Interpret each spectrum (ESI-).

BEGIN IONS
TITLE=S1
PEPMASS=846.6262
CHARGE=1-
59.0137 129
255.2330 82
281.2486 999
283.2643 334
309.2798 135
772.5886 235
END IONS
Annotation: Head-group and chain ions give phosphatidylcholine: PC 18:0_18:1, C44H86NO8P, [M+CH3COO]-. Retention time: 851 s. CE 30.
Peak formulas, by exact mass: 59.0137 = C2H3O2-; 255.2330 = C16H31O2-; 281.2486 = C18H33O2-; 283.2643 = C18H35O2-; 309.2798 = C20H37O2-

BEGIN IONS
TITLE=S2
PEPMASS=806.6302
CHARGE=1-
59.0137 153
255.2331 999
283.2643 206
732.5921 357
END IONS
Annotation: C44H89NO9P-; most likely C42H86NO7P as [M+CH3COO]-. No structure assigned. Likely class: Glycerophospholipids. Retention time: 855 s. CE 30.
Peak formulas, by exact mass: 59.0137 = C2H3O2-; 255.2331 = C16H31O2-; 283.2643 = C18H35O2-; 732.5921 = C41H83NO7P-

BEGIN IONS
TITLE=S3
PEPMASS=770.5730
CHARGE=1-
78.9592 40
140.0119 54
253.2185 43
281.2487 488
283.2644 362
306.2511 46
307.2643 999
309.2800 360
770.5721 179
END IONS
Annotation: Fragments are those of a phosphatidylethanolamine. Mass fits PE 38:2, C43H82NO8P, as [M-H]-. Retention time: 857 s. CE 30.
Peak formulas, by exact mass: 78.9592 = O3P-; 140.0119 = C2H7NO4P-; 253.2185 = C16H29O2-; 281.2487 = C18H33O2-; 283.2644 = C18H35O2-; 307.2643 = C20H35O2-; 309.2800 = C20H37O2-; 770.5721 = precursor

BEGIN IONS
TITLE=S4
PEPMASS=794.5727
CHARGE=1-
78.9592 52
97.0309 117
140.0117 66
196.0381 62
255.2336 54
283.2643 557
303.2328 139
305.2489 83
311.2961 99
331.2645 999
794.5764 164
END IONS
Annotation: Head-group and chain ions give phosphatidylethanolamine: PE 18:0_22:4, C45H82NO8P, [M-H]-. Retention time: 858 s. CE 30.
Peak formulas, by exact mass: 78.9592 = O3P-; 140.0117 = C2H7NO4P-; 196.0381 = C5H11NO5P-; 255.2336 = C16H31O2-; 283.2643 = C18H35O2-; 303.2328 = C20H31O2-; 305.2489 = C20H33O2-; 311.2961 = C20H39O2-; 331.2645 = C22H35O2-; 794.5764 = precursor

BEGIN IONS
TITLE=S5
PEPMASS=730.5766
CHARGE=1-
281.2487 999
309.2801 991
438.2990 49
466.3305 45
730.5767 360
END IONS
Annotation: C41H81NO7P-; most likely C41H82NO7P as [M-H]-. No structure assigned. Likely class: Glycerophospholipids. Retention time: 859 s. CE 30.
Peak formulas, by exact mass: 281.2487 = C18H33O2-; 309.2801 = C20H37O2-; 438.2990 = C21H45NO6P-; 466.3305 = C23H49NO6P-; 730.5767 = precursor

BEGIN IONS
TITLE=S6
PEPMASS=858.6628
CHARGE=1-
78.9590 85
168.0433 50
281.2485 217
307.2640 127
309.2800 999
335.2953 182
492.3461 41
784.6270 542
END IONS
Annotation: Ion formula C48H93NO9P-; adduct and structure open. Likely class: Glycerophospholipids. Retention time: 862 s. CE 30.
Peak formulas, by exact mass: 78.9590 = O3P-; 168.0433 = C4H11NO4P-; 281.2485 = C18H33O2-; 307.2640 = C20H35O2-; 309.2800 = C20H37O2-; 335.2953 = C22H39O2-; 492.3461 = C25H51NO6P-

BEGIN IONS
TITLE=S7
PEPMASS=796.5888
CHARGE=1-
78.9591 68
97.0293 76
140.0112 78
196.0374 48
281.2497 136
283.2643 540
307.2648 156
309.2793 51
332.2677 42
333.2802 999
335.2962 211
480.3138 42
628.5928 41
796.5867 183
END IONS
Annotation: [M-H]- of PE 18:0_22:3, C45H84NO8P (rule-based lipid annotation). Retention time: 863 s. CE 30.
Peak formulas, by exact mass: 78.9591 = O3P-; 97.0293 = C5H5O2-; 140.0112 = C2H7NO4P-; 196.0374 = C5H11NO5P-; 281.2497 = C18H33O2-; 283.2643 = C18H35O2-; 307.2648 = C20H35O2-; 309.2793 = C20H37O2-; 333.2802 = C22H37O2-; 335.2962 = C22H39O2-; 796.5867 = precursor

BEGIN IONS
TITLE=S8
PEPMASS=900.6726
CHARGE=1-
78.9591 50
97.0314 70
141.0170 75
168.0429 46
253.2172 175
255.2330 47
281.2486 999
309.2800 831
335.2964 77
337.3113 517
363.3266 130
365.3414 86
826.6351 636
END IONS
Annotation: phosphatidylcholine; PC 40:2; C48H92NO8P; [M+CH3COO]-. Retention time: 866 s. CE 30.
Peak formulas, by exact mass: 78.9591 = O3P-; 168.0429 = C4H11NO4P-; 253.2172 = C16H29O2-; 255.2330 = C16H31O2-; 281.2486 = C18H33O2-; 309.2800 = C20H37O2-; 335.2964 = C22H39O2-; 337.3113 = C22H41O2-; 363.3266 = C24H43O2-; 365.3414 = C24H45O2-; 826.6351 = C47H89NO8P-

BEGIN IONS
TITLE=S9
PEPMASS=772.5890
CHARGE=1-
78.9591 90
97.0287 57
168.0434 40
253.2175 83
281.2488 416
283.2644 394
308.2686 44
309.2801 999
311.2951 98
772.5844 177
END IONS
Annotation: phosphatidylethanolamine; PE 18:0_20:1; C43H84NO8P; [M-H]-. Retention time: 868 s. CE 30.
Peak formulas, by exact mass: 78.9591 = O3P-; 97.0287 = C5H5O2-; 168.0434 = C4H11NO4P-; 253.2175 = C16H29O2-; 281.2488 = C18H33O2-; 283.2644 = C18H35O2-; 309.2801 = C20H37O2-; 311.2951 = C20H39O2-; 772.5844 = precursor

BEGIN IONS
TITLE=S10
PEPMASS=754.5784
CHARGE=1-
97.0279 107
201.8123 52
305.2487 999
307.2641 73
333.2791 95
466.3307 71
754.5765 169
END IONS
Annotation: C43H81NO7P-; most likely C43H82NO7P as [M-H]-. No structure assigned. Likely class: Glycerophospholipids. Retention time: 869 s. CE 30.
Peak formulas, by exact mass: 305.2487 = C20H33O2-; 307.2641 = C20H35O2-; 333.2791 = C22H37O2-; 466.3307 = C23H49NO6P-; 754.5765 = precursor

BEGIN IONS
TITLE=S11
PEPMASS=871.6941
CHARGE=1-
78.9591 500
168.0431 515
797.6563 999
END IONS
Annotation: C49H96N2O8P-; most likely C47H93N2O6P as [M+CH3COO]-. No structure assigned. Likely class: Sphingolipids. Retention time: 871 s. CE 30.
Peak formulas, by exact mass: 78.9591 = O3P-; 168.0431 = C4H11NO4P-; 797.6563 = C46H90N2O6P-

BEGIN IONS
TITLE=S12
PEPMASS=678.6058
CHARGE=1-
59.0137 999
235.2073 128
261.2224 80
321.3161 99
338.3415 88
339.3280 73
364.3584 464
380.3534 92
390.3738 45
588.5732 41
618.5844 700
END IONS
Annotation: Ion formula C42H80NO5-; adduct and structure open. Likely class: Sphingolipids. Retention time: 871 s. CE 30.
Peak formulas, by exact mass: 59.0137 = C2H3O2-; 235.2073 = C16H27O-; 261.2224 = C18H29O-; 321.3161 = C22H41O-; 338.3415 = C22H44NO-; 339.3280 = C22H43O2-; 364.3584 = C24H46NO-; 380.3534 = C24H46NO2-; 390.3738 = C26H48NO-; 588.5732 = C39H74NO2-; 618.5844 = C40H76NO3-

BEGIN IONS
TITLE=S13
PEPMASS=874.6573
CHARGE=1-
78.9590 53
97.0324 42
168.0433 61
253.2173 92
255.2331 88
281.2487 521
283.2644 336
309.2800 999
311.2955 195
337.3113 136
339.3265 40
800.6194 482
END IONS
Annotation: [M+CH3COO]- of PC 38:1, C46H90NO8P (rule-based lipid annotation). Retention time: 871 s. CE 30.
Peak formulas, by exact mass: 78.9590 = O3P-; 168.0433 = C4H11NO4P-; 253.2173 = C16H29O2-; 255.2331 = C16H31O2-; 281.2487 = C18H33O2-; 283.2644 = C18H35O2-; 309.2800 = C20H37O2-; 311.2955 = C20H39O2-; 337.3113 = C22H41O2-; 339.3265 = C22H43O2-; 800.6194 = C45H87NO8P-

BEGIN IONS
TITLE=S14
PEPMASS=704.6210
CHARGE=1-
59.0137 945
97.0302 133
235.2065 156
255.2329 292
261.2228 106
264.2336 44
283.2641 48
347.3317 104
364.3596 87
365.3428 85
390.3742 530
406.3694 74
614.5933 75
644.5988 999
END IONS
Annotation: Ion formula C44H82NO5-; adduct and structure open. Likely class: Sphingolipids. Retention time: 872 s. CE 30.
Peak formulas, by exact mass: 59.0137 = C2H3O2-; 97.0302 = C5H5O2-; 235.2065 = C16H27O-; 255.2329 = C16H31O2-; 261.2228 = C18H29O-; 264.2336 = C17H30NO-; 283.2641 = C18H35O2-; 347.3317 = C24H43O-; 364.3596 = C24H46NO-; 365.3428 = C24H45O2-; 390.3742 = C26H48NO-; 406.3694 = C26H48NO2-; 644.5988 = C42H78NO3-

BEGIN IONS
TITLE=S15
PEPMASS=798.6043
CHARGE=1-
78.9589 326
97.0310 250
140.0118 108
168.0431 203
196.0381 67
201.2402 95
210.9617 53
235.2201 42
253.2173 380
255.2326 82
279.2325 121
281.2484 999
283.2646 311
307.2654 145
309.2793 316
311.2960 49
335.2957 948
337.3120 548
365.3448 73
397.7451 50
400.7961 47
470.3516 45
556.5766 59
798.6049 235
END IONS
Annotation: Lipid: PE 40:2 (C45H86NO8P, [M-H]-). Retention time: 874 s. CE 30.
Peak formulas, by exact mass: 78.9589 = O3P-; 140.0118 = C2H7NO4P-; 168.0431 = C4H11NO4P-; 196.0381 = C5H11NO5P-; 253.2173 = C16H29O2-; 255.2326 = C16H31O2-; 279.2325 = C18H31O2-; 281.2484 = C18H33O2-; 283.2646 = C18H35O2-; 307.2654 = C20H35O2-; 309.2793 = C20H37O2-; 311.2960 = C20H39O2-; 335.2957 = C22H39O2-; 337.3120 = C22H41O2-; 365.3448 = C24H45O2-; 798.6049 = precursor

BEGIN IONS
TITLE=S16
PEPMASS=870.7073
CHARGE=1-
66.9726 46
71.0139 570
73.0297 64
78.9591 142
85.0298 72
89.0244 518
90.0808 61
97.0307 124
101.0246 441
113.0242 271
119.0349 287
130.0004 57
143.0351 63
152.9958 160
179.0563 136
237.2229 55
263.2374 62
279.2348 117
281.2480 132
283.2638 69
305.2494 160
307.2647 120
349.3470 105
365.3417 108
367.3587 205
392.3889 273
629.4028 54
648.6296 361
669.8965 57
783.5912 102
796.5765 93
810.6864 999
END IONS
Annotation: [M+CH3COO]- of HexCer 42:1;O2, C48H93NO8. Retention time: 877 s. CE 30.
Peak formulas, by exact mass: 71.0139 = C3H3O2-; 73.0297 = C3H5O2-; 85.0298 = C4H5O2-; 89.0244 = C3H5O3-; 97.0307 = C5H5O2-; 101.0246 = C4H5O3-; 113.0242 = C5H5O3-; 119.0349 = C4H7O4-; 143.0351 = C6H7O4-; 179.0563 = C6H11O6-; 237.2229 = C16H29O-; 263.2374 = C18H31O-; 279.2348 = C18H31O2-; 281.2480 = C18H33O2-; 283.2638 = C18H35O2-; 305.2494 = C20H33O2-; 307.2647 = C20H35O2-; 349.3470 = C24H45O-; 365.3417 = C24H45O2-; 367.3587 = C24H47O2-; 392.3889 = C26H50NO-; 648.6296 = C42H82NO3-; 810.6864 = C48H92NO8-

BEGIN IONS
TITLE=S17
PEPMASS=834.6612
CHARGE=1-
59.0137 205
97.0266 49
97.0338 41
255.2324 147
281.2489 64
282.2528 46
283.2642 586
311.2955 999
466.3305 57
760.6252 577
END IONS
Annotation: [M+CH3COO]- of PC O-36:0, C44H90NO7P. Retention time: 881 s. CE 30.
Peak formulas, by exact mass: 59.0137 = C2H3O2-; 255.2324 = C16H31O2-; 281.2489 = C18H33O2-; 283.2642 = C18H35O2-; 311.2955 = C20H39O2-; 466.3305 = C23H49NO6P-

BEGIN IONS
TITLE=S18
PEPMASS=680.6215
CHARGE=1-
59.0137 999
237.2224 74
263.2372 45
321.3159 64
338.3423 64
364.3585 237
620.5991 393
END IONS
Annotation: Ion formula C42H82NO5-; adduct and structure open. Retention time: 882 s. CE 30.
Peak formulas, by exact mass: 59.0137 = C2H3O2-; 237.2224 = C16H29O-; 263.2372 = C18H31O-; 321.3159 = C22H41O-; 338.3423 = C22H44NO-; 364.3585 = C24H46NO-; 620.5991 = C40H78NO3-

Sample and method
Organism or sample type: Mus musculus
Acquired on: Thermo Q Exactive Plus Orbitrap
Time: 48 hours after transfection
Method: negative ionization, reversed phase lipidomics
Strain: N2A Piezo1 knockout cell line
Material: Neuro2A cells
Sample metadata: chromatography: Reversed phase; Agilent InfinityLab Poroshell 120 EC-C18 (100 x 3mm,2.7um)
Data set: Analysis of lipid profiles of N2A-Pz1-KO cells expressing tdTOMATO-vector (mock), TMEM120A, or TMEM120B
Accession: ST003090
